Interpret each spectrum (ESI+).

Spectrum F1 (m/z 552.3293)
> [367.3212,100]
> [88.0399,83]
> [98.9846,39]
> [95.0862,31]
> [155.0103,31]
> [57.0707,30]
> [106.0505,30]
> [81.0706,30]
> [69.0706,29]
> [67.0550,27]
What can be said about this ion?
Composition C26H51NO9P+; not identified further. Elutes at 3.0 min.

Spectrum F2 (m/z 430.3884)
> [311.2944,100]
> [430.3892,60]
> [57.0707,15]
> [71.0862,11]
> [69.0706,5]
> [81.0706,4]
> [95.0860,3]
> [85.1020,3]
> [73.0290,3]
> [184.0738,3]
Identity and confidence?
Composition C25H52NO4+; not identified further. Likely class: Fatty Acyls. Elutes at 3.1 min.

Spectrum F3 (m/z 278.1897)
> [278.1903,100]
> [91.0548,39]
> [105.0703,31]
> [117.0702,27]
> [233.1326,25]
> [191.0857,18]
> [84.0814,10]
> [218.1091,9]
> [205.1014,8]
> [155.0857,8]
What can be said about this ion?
Diagnostic: 91.0548 benzyl/tropylium. Neutral formula C20H23N ([M+H]+); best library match Amitriptyline, SMILES N(C)(C)CCC=C1c2ccccc2CCc2ccccc21. Belongs to Dibenzocycloheptenes. Elutes at 3.1 min.

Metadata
Species named by the depositors: Mus musculus
Acquired on: Q Exactive Plus
Method: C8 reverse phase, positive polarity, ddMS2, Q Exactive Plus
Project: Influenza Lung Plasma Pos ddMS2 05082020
